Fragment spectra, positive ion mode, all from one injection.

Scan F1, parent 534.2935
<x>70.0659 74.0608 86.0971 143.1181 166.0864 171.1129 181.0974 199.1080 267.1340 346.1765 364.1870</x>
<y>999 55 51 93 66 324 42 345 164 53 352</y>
<annotation>"C4H8N+" "C3H8NO+" "C5H12N+" "C7H15N2O+" "C9H12NO2+" "C8H15N2O2+" "C9H13N2O2+" "C9H15N2O3+" "C13H19N2O4+" "C18H24N3O4+" "C18H26N3O5+"</annotation>
Call: C26H40N5O7+; most likely C26H39N5O7 as [M+H]+. No structure assigned. Class: Polypeptides. Estimated probability 0.99. RT 5.1 min.

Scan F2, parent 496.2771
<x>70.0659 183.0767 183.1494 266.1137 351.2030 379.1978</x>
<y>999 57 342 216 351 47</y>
<annotation>"C4H8N+" "C8H11N2O3+" "C10H19N2O+" "C12H16N3O4+" "C17H27N4O4+" "C18H27N4O5+"</annotation>
Call: C23H38N5O7+; most likely C23H37N5O7 as [M+H]+. No structure assigned. Class: Polypeptides. Estimated probability 0.94. RT 5.1 min.
Structure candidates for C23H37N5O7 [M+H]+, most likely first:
  CCC(C)C(NC(=O)C1CCCN1C(=O)CNC(=O)C1CCC(=O)N1)C(=O)NC(C(=O)O)C(C)C (in silico), p=0.08
  CC(C)CC(NC(=O)C1CCCN1C(=O)CNC(=O)C1CCC(=O)N1)C(=O)NC(C(=O)O)C(C)C (in silico), p=0.06
  other, p=0.86

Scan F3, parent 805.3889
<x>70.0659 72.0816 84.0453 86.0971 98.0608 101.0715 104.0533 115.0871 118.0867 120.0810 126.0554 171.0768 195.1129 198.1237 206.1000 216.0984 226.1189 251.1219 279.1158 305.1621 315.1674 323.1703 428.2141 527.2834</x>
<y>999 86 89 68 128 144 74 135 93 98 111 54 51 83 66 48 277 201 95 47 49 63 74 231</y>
<annotation>"C4H8N+" "C4H10N+" "C4H6NO+" "C5H12N+" "C5H8NO+" "C4H9N2O+" "C4H10NS+" "C5H11N2O+" "C5H12NO2+" "C8H10N+" "C6H8NO2+" "C7H11N2O3+" "" "C9H16N3O2+" "" "C8H14N3O4+" "C10H16N3O3+" "" "" "C15H21N4O3+" "" "C14H27O8+" "" ""</annotation>
Call: C37H57N8O10S+; most likely C37H56N8O10S as [M+H]+. No structure assigned. Class: Polypeptides. Estimated probability 0.95. RT 5.1 min.
Structure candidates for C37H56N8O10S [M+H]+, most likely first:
  CSCCC(N)C(=O)NC(Cc1ccccc1)C(=O)N1CCCC1C(=O)N1CCCC1C(=O)NC(CCC(N)=O)C(=O)NC(CO)C(=O)NC(C(=O)O)C(C)C (in silico), p=0.19
  other, p=0.81

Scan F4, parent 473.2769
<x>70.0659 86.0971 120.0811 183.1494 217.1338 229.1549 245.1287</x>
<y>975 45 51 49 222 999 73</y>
<annotation>"C4H8N+" "C5H12N+" "C8H10N+" "C10H19N2O+" "C13H17N2O+" "C11H21N2O3+" "C14H17N2O2+"</annotation>
Call: The ion is C25H37N4O5+. Class: Polypeptides. Estimated probability 0.94. RT 5.1 min.

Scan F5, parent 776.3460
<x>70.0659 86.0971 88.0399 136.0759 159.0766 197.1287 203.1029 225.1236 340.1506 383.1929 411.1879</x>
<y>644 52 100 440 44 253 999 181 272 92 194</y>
<annotation>"C4H8N+" "C5H12N+" "C3H6NO2+" "C8H10NO+" "C6H11N2O3+" "C10H17N2O2+" "C8H15N2O4+" "C11H17N2O3+" "C15H22N3O6+" "" ""</annotation>
Call: The ion is C35H50N7O13+. Class: Polypeptides. Estimated probability 0.96. RT 5.2 min.

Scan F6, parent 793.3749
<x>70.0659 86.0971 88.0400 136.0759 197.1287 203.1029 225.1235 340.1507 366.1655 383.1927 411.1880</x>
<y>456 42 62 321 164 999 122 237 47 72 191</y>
<annotation>"C4H8N+" "C5H12N+" "C3H6NO2+" "C8H10NO+" "C10H17N2O2+" "C8H15N2O4+" "C11H17N2O3+" "C15H22N3O6+" "" "" ""</annotation>
Call: C35H53N8O13+; most likely C35H49N7O13 as [M+NH4]+. No structure assigned. Class: Polypeptides. Estimated probability 0.98. RT 5.2 min.
Structure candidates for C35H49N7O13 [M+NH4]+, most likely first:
  CC(C)CC(NC(=O)C1CCC(=O)N1)C(=O)NC(CC(=O)O)C(=O)NC(C)C(=O)NC(Cc1ccc(O)cc1)C(=O)N1CCCC1C(=O)NC(CO)C(=O)O (in silico), p=0.11
  other, p=0.89

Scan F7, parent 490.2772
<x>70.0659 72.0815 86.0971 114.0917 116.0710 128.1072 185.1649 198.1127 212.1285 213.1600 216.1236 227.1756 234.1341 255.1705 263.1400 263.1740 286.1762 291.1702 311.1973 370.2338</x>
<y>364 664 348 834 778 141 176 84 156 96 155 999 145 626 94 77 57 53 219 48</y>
<annotation>"C4H8N+" "C4H10N+" "C5H12N+" "C6H12NO+" "C5H10NO2+" "C7H14NO+" "C10H21N2O+" "C10H16NO3+" "C11H18NO3+" "C11H21N2O2+" "C10H18NO4+" "C12H23N2O2+" "C10H20NO5+" "C13H23N2O3+" "C14H19N2O3+" "" "C13H24N3O4+" "" "C16H27N2O4+" "C18H32N3O5+"</annotation>
Call: C22H40N3O9+; most likely C22H39N3O9 as [M+H]+. No structure assigned. Class: Carboxylic acids and derivatives. Estimated probability 0.93. RT 5.3 min.

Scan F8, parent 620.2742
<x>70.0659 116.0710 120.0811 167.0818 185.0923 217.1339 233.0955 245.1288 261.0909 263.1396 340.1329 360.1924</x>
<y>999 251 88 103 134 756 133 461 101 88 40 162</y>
<annotation>"C4H8N+" "C5H10NO2+" "C8H10N+" "C8H11N2O2+" "C8H13N2O3+" "C13H17N2O+" "C9H17N2O3S+" "C14H17N2O2+" "" "C14H19N2O3+" "" ""</annotation>
Call: C29H42N5O8S+; most likely C29H41N5O8S as [M+H]+. No structure assigned. Class: Polypeptides. Estimated probability 0.99. RT 5.3 min.
Structure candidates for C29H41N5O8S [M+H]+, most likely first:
  CSCCC(NC(=O)C(N)CCC(=O)O)C(=O)N1CCCC1C(=O)NC(Cc1ccccc1)C(=O)N1CCCC1C(=O)O (in silico), p=0.23
  other, p=0.77

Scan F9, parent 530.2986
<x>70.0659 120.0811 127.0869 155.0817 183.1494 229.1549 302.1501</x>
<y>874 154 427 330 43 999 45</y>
<annotation>"C4H8N+" "C8H10N+" "C6H11N2O+" "C7H11N2O2+" "C10H19N2O+" "C11H21N2O3+" "C16H20N3O3+"</annotation>
Call: C27H40N5O6+; most likely C27H39N5O6 as [M+H]+. No structure assigned. Class: Polypeptides. Estimated probability 0.99. RT 5.4 min.
Structure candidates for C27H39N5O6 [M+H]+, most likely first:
  CCC(C)C(NC(=O)C1CCCN1C(=O)C(Cc1ccccc1)NC(=O)C1CCCN1C(=O)CN)C(=O)O, p=0.49
  CC(C)CC(NC(=O)C1CCCN1C(=O)C(Cc1ccccc1)NC(=O)C1CCCN1C(=O)CN)C(=O)O, p=0.21
  other, p=0.30

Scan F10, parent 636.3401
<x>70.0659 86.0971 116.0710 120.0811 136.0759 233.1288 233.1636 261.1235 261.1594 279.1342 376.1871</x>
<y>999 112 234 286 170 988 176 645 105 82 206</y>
<annotation>"C4H8N+" "C5H12N+" "C5H10NO2+" "C8H10N+" "C8H10NO+" "C13H17N2O2+" "" "C14H17N2O3+" "C15H21N2O2+" "C14H19N2O4+" "C19H26N3O5+"</annotation>
Call: C34H46N5O7+; most likely C34H45N5O7 as [M+H]+. No structure assigned. Estimated probability 1.00. RT 5.4 min.
Structure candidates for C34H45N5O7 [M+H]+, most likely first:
  CCC(C)C(NC(=O)C(N)Cc1ccccc1)C(=O)N1CCCC1C(=O)NC(Cc1ccc(O)cc1)C(=O)N1CCCC1C(=O)O (in silico), p=0.07
  CC(C)CC(NC(=O)C(N)Cc1ccccc1)C(=O)N1CCCC1C(=O)NC(Cc1ccc(O)cc1)C(=O)N1CCCC1C(=O)O (in silico), p=0.03
  other, p=0.90

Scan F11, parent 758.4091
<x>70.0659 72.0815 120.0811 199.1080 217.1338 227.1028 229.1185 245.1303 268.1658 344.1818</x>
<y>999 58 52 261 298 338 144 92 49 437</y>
<annotation>"C4H8N+" "C4H10N+" "C8H10N+" "C9H15N2O3+" "C13H17N2O+" "C10H15N2O4+" "C10H17N2O4+" "" "C13H22N3O3+" "C15H26N3O6+"</annotation>
Call: The ion is C37H56N7O10+. Class: Carboxylic acids and derivatives. Estimated probability 0.99. RT 5.4 min.

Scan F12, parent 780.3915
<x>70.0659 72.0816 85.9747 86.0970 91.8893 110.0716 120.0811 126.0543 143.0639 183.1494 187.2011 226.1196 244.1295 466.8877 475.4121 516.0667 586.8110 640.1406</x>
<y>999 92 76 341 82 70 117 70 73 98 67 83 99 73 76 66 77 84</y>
<annotation>"C4H8N+" "C4H10N+" "" "C5H12N+" "" "C5H8N3+" "C8H10N+" "C6H8NO2+" "" "C10H19N2O+" "" "C10H16N3O3+" "" "" "" "" "" ""</annotation>
Call: C37H55N7NaO10+; most likely C37H55N7O10 as [M+Na]+. No structure assigned. Class: Carboxylic acids and derivatives. Another ion of the same compound would help confirm this. Estimated probability 0.91. RT 5.5 min.

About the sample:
MS platform: Q Exactive
Study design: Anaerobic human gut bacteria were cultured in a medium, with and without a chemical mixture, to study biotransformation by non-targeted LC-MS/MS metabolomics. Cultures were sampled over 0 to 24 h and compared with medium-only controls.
Time: 24 h
Method: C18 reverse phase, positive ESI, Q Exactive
Run type: medium control
Treatment: chemical mixture added
Extract: methanol-water 1:1
Data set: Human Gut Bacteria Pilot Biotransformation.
